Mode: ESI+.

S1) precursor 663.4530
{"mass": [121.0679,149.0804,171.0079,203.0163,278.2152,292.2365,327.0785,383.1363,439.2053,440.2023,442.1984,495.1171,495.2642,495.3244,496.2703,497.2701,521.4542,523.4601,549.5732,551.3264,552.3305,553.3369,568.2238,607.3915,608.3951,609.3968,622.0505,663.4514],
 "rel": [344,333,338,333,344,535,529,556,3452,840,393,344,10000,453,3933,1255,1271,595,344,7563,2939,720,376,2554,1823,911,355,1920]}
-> C42H63O4P, [M+H]+: Tris(2,4-di-tert-butylphenyl)phosphate or an isomer (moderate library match). CC(C)(C)c1ccc(OP(=O)(Oc2ccc(C(C)(C)C)cc2C(C)(C)C)Oc2ccc(C(C)(C)C)cc2C(C)(C)C)c(C(C)(C)C)c1. Compound class: Organic phosphoric acids and derivatives. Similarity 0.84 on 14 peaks. Retention time: 694 s.
Peaks: 439.2053 C26H32O4P+ | 495.2642 C30H40O4P+ | 551.3264 C34H48O4P+ | 607.3915 C38H56O4P+ (loss of C4H8) | 663.4514 C42H64O4P+ (precursor)

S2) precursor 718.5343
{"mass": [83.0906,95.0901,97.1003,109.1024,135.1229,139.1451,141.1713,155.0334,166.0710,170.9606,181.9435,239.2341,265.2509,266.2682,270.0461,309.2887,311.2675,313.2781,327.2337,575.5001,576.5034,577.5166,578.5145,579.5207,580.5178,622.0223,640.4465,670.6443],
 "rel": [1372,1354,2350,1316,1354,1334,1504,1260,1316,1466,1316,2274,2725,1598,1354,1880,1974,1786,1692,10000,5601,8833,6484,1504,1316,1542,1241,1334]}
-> Level 3: PE 34:1 | C39H76NO8P | [M+H]+. Retention time: 603 s.
Peaks: 97.1003 C7H13+ | 109.1024 C8H13+ | 155.0334 C7H7O4+ | 166.0710 C5H12NO5+ | 265.2509 C18H33O+ | 327.2337 C22H31O2+ | 577.5166 C37H69O4+ | 578.5145 C36H68NO4+

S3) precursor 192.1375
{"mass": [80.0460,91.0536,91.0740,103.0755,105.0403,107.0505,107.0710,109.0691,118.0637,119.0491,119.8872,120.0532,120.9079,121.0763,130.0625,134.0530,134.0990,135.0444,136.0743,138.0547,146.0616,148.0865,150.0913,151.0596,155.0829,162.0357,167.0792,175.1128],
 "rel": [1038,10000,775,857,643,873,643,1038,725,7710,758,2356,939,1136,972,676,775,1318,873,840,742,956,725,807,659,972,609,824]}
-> The ion is C12H18NO+. Retention time: 607 s.
Peaks: 91.0536 C7H7+ | 107.0505 C7H7O+ (loss of C5H11N) | 118.0637 C8H8N+ (loss of C4H10O) | 119.0491 C8H7O+ (loss of C4H11N) | 136.0743 C8H10NO+ (loss of C4H8) | 150.0913 C9H12NO+ (loss of C3H6) | 175.1128 C12H15O+ (loss of NH3)

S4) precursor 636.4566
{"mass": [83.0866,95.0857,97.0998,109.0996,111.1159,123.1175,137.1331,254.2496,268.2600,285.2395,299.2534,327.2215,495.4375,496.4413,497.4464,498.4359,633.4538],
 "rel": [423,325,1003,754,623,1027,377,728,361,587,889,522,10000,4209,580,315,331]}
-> Lipid: PE 28:0 (C33H66NO8P, [M+H]+). Retention time: 594 s.
Peaks: 83.0866 C6H11+ | 97.0998 C7H13+ | 109.0996 C8H13+ | 111.1159 C8H15+ | 123.1175 C9H15+ | 254.2496 C16H32NO+ | 285.2395 C17H33O3+ | 495.4375 C31H59O4+

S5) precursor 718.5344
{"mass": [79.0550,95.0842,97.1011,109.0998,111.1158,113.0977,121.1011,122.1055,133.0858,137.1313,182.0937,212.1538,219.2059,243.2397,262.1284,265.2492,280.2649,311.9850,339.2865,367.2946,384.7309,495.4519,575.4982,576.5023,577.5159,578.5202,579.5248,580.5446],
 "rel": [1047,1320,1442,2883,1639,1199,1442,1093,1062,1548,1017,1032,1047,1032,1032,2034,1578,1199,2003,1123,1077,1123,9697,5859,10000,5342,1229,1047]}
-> PE 34:1, C39H76NO8P, [M+H]+; phosphatidylethanolamine by its class-specific fragments. Retention time: 608 s.
Peaks: 79.0550 C6H7+ | 95.0842 C7H11+ | 97.1011 C7H13+ | 109.0998 C8H13+ | 111.1158 C8H15+ | 113.0977 C7H13O+ | 121.1011 C9H13+ | 137.1313 C10H17+ | 182.0937 C6H17NO3P+ | 280.2649 C18H34NO+ | 339.2865 C21H39O3+ | 367.2946 C19H44O4P+ | 576.5023 C36H66NO4+ | 577.5159 C37H69O4+

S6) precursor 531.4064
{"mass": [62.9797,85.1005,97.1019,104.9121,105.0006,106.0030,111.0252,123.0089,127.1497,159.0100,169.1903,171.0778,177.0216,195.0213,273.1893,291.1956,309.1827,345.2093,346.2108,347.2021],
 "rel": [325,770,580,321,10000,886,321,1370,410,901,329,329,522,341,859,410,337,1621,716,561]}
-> The ion is C30H59O5S+. Class: Carboxylic acids and derivatives. Retention time: 619 s.
Peaks: 85.1005 C6H13+ | 97.1019 C7H13+ | 105.0006 C3H5O2S+ | 127.1497 C9H19+ | 159.0100 C6H7O3S+ | 177.0216 C6H9O4S+ | 273.1893 C15H29O2S+ | 345.2093 C18H33O4S+

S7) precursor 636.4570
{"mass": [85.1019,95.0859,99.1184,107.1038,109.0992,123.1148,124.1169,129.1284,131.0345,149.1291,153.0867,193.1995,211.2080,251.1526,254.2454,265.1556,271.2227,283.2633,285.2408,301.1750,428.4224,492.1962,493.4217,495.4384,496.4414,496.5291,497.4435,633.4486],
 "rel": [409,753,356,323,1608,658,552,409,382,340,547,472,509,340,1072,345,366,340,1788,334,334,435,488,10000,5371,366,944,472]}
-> Fragments are those of a phosphatidylethanolamine. Mass fits PE 28:0, C33H66NO8P, as [M+H]+. Retention time: 585 s.
Peaks: 85.1019 C6H13+ | 95.0859 C7H11+ | 129.1284 C8H17O+ | 211.2080 C14H27O+ | 254.2454 C16H32NO+ | 285.2408 C17H33O3+ | 495.4384 C31H59O4+

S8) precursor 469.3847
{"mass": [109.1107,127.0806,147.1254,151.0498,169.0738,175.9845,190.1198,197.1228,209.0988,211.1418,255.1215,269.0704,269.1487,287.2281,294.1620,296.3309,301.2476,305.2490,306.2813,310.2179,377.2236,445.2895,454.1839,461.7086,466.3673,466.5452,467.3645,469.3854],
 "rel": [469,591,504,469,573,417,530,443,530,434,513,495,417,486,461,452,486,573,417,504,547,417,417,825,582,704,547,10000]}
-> No annotation. Retention time: 612 s.

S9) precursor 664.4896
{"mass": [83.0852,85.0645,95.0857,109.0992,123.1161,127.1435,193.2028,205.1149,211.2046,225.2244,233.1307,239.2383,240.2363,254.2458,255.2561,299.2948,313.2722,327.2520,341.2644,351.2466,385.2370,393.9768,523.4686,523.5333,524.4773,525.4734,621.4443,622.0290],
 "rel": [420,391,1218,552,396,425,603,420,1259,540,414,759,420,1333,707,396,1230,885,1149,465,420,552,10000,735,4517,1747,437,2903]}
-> phosphatidylethanolamine; PE 30:0; C35H70NO8P; [M+H]+. Retention time: 548 s.
Peaks: 83.0852 C6H11+ | 95.0857 C7H11+ | 211.2046 C14H27O+ | 239.2383 C16H31O+ | 254.2458 C16H32NO+ | 313.2722 C19H37O3+ | 327.2520 C19H35O4+ | 385.2370 C17H38O7P+ | 523.4686 C33H63O4+ | 621.4443 C33H66O8P+ (loss of C2H5N)

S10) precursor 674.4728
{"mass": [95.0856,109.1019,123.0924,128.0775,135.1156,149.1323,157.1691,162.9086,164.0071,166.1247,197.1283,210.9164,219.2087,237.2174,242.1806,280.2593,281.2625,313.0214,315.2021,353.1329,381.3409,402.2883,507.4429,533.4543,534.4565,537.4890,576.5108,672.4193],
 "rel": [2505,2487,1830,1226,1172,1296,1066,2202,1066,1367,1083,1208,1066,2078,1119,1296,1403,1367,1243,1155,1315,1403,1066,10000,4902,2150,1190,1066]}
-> phosphatidylethanolamine; PE 31:2; C36H68NO8P; [M+H]+. Sum composition; the individual chains are not resolved. Retention time: 587 s.
Peaks: 95.0856 C7H11+ | 109.1019 C8H13+ | 135.1156 C10H15+ | 149.1323 C11H17+ | 166.1247 C10H16NO+ | 197.1283 C8H22O3P+ | 219.2087 C16H27+ | 381.3409 C24H45O3+ | 507.4429 C32H59O4+ | 533.4543 C34H61O4+ | 537.4890 C34H65O4+

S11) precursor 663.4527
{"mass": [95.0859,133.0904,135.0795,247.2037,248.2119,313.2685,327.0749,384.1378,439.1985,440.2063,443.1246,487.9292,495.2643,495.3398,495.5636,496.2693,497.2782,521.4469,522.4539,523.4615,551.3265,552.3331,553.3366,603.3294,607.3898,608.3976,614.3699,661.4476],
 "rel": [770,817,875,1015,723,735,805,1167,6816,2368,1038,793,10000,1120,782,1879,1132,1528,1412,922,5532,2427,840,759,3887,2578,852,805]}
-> The ion is C42H64O4P+. Class: Organic phosphoric acids and derivatives. Retention time: 689 s.
Peaks: 95.0859 C7H11+ | 135.0795 C9H11O+ | 247.2037 C17H27O+ | 327.0749 C18H16O4P+ | 439.1985 C26H32O4P+ | 495.2643 C30H40O4P+ | 497.2782 C30H42O4P+ | 551.3265 C34H48O4P+ | 607.3898 C38H56O4P+ (loss of C4H8)

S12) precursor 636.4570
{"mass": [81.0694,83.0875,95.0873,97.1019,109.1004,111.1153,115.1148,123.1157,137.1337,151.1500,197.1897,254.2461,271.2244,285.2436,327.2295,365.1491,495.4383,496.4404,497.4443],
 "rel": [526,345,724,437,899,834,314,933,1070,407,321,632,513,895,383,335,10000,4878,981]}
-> Lipid: PE 28:0 (C33H66NO8P, [M+H]+). Retention time: 596 s.
Peaks: 81.0694 C6H9+ | 95.0873 C7H11+ | 97.1019 C7H13+ | 109.1004 C8H13+ | 111.1153 C8H15+ | 123.1157 C9H15+ | 137.1337 C10H17+ | 151.1500 C11H19+ | 254.2461 C16H32NO+ | 271.2244 C16H31O3+ | 285.2436 C17H33O3+ | 495.4383 C31H59O4+

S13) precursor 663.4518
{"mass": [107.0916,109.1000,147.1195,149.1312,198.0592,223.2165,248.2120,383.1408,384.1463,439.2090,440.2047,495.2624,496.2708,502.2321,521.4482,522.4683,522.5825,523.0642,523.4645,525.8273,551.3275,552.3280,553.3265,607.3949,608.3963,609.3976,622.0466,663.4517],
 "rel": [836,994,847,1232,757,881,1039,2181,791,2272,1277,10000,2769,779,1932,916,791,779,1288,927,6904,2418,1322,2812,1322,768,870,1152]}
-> The ion is C42H64O4P+. Class: Organic phosphoric acids and derivatives. Retention time: 688 s.
Peaks: 109.1000 C8H13+ | 149.1312 C11H17+ | 383.1408 C22H24O4P+ | 495.2624 C30H40O4P+ | 551.3275 C34H48O4P+ | 607.3949 C38H56O4P+ (loss of C4H8) | 663.4517 C42H64O4P+ (precursor)

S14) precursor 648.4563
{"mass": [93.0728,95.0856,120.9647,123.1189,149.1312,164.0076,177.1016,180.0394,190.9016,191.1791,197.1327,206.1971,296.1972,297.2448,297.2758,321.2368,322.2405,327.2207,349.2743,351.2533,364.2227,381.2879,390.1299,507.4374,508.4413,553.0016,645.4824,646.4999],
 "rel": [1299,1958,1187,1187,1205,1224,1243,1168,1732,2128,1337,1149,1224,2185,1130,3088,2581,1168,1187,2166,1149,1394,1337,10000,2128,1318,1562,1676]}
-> PE 29:1, C34H66NO8P, [M+H]+; phosphatidylethanolamine by its class-specific fragments. Only the total of carbons and double bonds is known. Retention time: 561 s.
Peaks: 95.0856 C7H11+ | 149.1312 C11H17+ | 191.1791 C14H23+ | 197.1327 C15H17+ | 296.1972 C13H31NO4P+ | 297.2448 C18H33O3+ | 297.2758 C19H37O2+ | 322.2405 C19H32NO3+ | 349.2743 C22H37O3+ | 351.2533 C21H35O4+ | 364.2227 C17H35NO5P+ | 507.4374 C32H59O4+

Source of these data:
Source given for the study: environmental samples
Mass spectrometer: maXis
Preparation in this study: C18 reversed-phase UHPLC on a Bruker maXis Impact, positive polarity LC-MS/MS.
Setting: cave
Material: bacterial isolate
Dataset: Cave Bacteria Metabolic Profiling
Repository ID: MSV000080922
